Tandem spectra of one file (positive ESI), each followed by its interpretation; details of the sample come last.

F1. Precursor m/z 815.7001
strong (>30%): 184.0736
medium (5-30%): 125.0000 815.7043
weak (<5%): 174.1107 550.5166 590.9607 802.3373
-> [M+H]+ of SM 42:1;O2, C47H95N2O6P (rule-based lipid annotation). RT = 16.2 min.
Peak formulas, by exact mass: 125.0000: C2H6O4P+; 184.0736: C5H15NO4P+; 815.7043: precursor

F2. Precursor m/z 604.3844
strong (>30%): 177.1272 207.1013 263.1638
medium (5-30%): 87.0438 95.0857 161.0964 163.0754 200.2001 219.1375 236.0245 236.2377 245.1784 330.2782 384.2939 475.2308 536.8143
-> Composition C34H54NO8+; not identified further. (p = 0.98). RT = 15.1 min.
Peak formulas, by exact mass: 87.0438: C4H7O2+; 95.0857: C7H11+; 161.0964: C11H13O+; 163.0754: C10H11O2+; 177.1272: C12H17O+; 200.2001: C12H26NO+; 207.1013: C12H15O3+; 219.1375: C14H19O2+; 236.2377: C16H30N+; 263.1638: C16H23O3+; 330.2782: C22H36NO+; 475.2308: C26H35O8+

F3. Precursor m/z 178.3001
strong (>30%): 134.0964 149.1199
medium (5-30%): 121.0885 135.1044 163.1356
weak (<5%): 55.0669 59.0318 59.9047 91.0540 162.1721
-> No confident match or formula. RT = 15.4 min

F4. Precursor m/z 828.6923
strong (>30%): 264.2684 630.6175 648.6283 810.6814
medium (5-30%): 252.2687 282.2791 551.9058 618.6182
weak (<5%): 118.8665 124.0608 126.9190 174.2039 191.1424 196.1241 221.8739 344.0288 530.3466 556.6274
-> C48H94NO9+; most likely C48H93NO9 as [M+H]+. No structure assigned. (p = 0.95). RT = 15.7 min.
Peak formulas, by exact mass: 252.2687: C17H34N+; 264.2684: C18H34N+; 282.2791: C18H36NO+; 618.6182: C41H80NO2+; 630.6175: C42H80NO2+; 648.6283: C42H82NO3+; 810.6814: C48H92NO8+ (H2O lost)

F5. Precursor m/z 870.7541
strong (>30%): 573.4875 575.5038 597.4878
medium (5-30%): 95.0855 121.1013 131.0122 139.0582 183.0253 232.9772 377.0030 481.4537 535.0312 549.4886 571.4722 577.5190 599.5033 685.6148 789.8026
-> triacylglycerol; TG 52:5; C55H96O6; [M+NH4]+. RT = 15.2 min.
Peak formulas, by exact mass: 95.0855: C7H11+; 121.1013: C9H13+; 549.4886: C35H65O4+; 571.4722: C37H63O4+; 573.4875: C37H65O4+; 575.5038: C37H67O4+; 577.5190: C37H69O4+; 597.4878: C39H65O4+; 599.5033: C39H67O4+

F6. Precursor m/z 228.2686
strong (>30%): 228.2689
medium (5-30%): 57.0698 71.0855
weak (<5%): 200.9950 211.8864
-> Composition C15H34N+; not identified further. (p = 1.00). RT = 16.2 min.
Peak formulas, by exact mass: 57.0698: C4H9+; 71.0855: C5H11+; 228.2689: precursor

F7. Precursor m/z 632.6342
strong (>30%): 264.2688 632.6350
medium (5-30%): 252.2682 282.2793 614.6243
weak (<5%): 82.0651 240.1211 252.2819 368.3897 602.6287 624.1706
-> Composition C42H82NO2+; not identified further. Class: Sphingolipids. (p = 1.00). RT = 16.4 min.
Peak formulas, by exact mass: 82.0651: C5H8N+; 252.2682: C17H34N+; 264.2688: C18H34N+; 282.2793: C18H36NO+; 614.6243: C42H80NO+ (H2O lost); 632.6350: precursor

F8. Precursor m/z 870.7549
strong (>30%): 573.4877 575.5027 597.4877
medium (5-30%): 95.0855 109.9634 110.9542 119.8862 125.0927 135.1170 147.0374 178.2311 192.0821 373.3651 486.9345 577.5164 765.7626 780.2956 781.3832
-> Level 3: TG 52:5 | C55H96O6 | [M+NH4]+. RT = 16.7 min.
Peak formulas, by exact mass: 95.0855: C7H11+; 135.1170: C10H15+; 573.4877: C37H65O4+; 575.5027: C37H67O4+; 597.4877: C39H65O4+

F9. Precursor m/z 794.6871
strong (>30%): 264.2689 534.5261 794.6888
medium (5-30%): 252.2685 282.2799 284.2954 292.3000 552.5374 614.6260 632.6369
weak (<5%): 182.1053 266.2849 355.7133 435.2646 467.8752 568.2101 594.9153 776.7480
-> C48H92NO7+; most likely C48H93NO8 as [M+H-H2O]+. No structure assigned. Class: Sphingolipids. (p = 0.95). RT = 16.5 min.
Peak formulas, by exact mass: 252.2685: C17H34N+; 264.2689: C18H34N+; 284.2954: C18H38NO+; 292.3000: C20H38N+; 794.6888: precursor

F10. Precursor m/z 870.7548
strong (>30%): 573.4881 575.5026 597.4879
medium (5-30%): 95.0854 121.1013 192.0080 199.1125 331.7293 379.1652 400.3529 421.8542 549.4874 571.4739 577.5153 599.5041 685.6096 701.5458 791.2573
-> Composition C55H100NO6+; not identified further. (p = 0.99). RT = 16.3 min.
Peak formulas, by exact mass: 95.0854: C7H11+; 121.1013: C9H13+; 199.1125: C14H15O+; 549.4874: C35H65O4+; 573.4881: C37H65O4+; 575.5026: C37H67O4+; 597.4879: C39H65O4+; 599.5041: C39H67O4+

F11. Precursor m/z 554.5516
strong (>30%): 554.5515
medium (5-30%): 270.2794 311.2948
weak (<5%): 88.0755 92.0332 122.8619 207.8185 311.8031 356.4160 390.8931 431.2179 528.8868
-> Composition C35H72NO3+; not identified further. (p = 0.98). RT = 15.3 min.
Peak formulas, by exact mass: 270.2794: C17H36NO+; 311.2948: C20H39O2+; 554.5515: precursor

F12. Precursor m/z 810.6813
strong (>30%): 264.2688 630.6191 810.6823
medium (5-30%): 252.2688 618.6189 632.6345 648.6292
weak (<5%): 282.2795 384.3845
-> HexCer 18:1;O2/24:1, C48H91NO8, [M+H]+; hexosylceramide by its class-specific fragments. RT = 15.7 min.
Peak formulas, by exact mass: 252.2688: C17H34N+; 264.2688: C18H34N+; 282.2795: C18H36NO+; 618.6189: C41H80NO2+; 630.6191: C42H80NO2+; 632.6345: C42H82NO2+; 648.6292: C42H82NO3+; 810.6823: precursor

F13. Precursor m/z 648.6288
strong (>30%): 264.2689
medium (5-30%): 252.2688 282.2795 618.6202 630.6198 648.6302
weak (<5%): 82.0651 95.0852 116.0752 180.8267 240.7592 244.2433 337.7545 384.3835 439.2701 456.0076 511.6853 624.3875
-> ceramide; Cer 18:1;O2/24:1; C42H81NO3; [M+H]+. Double-bond positions are not determined. RT = 15.7 min.
Peak formulas, by exact mass: 82.0651: C5H8N+; 252.2688: C17H34N+; 264.2689: C18H34N+; 282.2795: C18H36NO+; 648.6302: precursor

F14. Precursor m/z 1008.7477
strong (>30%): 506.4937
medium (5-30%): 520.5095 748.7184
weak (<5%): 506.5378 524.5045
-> Unassigned. RT = 16.2 min

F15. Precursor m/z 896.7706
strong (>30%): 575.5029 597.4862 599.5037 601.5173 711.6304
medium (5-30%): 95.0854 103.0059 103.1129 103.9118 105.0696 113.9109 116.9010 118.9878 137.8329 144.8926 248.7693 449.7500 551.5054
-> Composition C57H102NO6+; not identified further. (p = 1.00). RT = 15.4 min.
Peak formulas, by exact mass: 95.0854: C7H11+; 105.0696: C8H9+; 551.5054: C38H65NO+•; 575.5029: C37H67O4+; 597.4862: C39H65O4+; 599.5037: C39H67O4+; 601.5173: C39H69O4+

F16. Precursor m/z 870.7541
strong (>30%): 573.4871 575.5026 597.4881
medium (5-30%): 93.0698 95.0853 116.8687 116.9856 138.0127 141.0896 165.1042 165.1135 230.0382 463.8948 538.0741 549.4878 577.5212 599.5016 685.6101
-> Composition C55H100NO6+; not identified further. (p = 0.98). RT = 15.6 min.
Peak formulas, by exact mass: 93.0698: C7H9+; 95.0853: C7H11+; 549.4878: C35H65O4+; 573.4871: C37H65O4+; 575.5026: C37H67O4+; 577.5212: C40H67NO+•; 597.4881: C39H65O4+; 599.5016: C39H67O4+; 685.6101: C45H81O4+

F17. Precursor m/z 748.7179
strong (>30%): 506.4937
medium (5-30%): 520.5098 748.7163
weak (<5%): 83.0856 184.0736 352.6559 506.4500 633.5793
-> Composition C48H94NO4+; not identified further. (p = 0.96). RT = 16.2 min.
Peak formulas, by exact mass: 506.4937: C33H64NO2+; 748.7163: precursor

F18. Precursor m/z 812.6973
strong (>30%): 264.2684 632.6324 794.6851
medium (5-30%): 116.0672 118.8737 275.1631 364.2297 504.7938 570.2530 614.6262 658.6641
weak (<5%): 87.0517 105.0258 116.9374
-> Head-group and chain ions give hexosylceramide: HexCer 18:1;O2/24:0, C48H93NO8, [M+H]+. RT = 16.3 min.
Peak formulas, by exact mass: 264.2684: C18H34N+; 275.1631: C17H23O3+; 632.6324: C42H82NO2+; 794.6851: C48H92NO7+ (H2O lost)

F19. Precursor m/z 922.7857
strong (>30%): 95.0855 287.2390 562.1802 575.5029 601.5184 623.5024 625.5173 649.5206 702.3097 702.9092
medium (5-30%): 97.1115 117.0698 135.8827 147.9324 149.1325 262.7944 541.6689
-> Lipid: TG 56:7 (C59H100O6, [M+NH4]+). RT = 15.4 min.
Peak formulas, by exact mass: 95.0855: C7H11+; 117.0698: C9H9+; 149.1325: C11H17+; 575.5029: C37H67O4+; 601.5184: C39H69O4+; 623.5024: C41H67O4+; 625.5173: C41H69O4+

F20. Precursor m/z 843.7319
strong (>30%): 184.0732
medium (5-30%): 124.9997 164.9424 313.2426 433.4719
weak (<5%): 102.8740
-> Level 3: SM 44:1;O2 | C49H99N2O6P | [M+H]+. RT = 16.5 min.
Peak formulas, by exact mass: 124.9997: C2H6O4P+; 184.0732: C5H15NO4P+

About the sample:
Mass spectrometer: Orbitrap Fusion Lumos
Run type: blank
Method: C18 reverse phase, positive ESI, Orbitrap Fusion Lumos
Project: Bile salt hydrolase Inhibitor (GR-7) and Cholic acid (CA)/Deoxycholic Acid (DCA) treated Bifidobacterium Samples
Tags: Bifidobacterium, Bile Acids, GR-7
Accession: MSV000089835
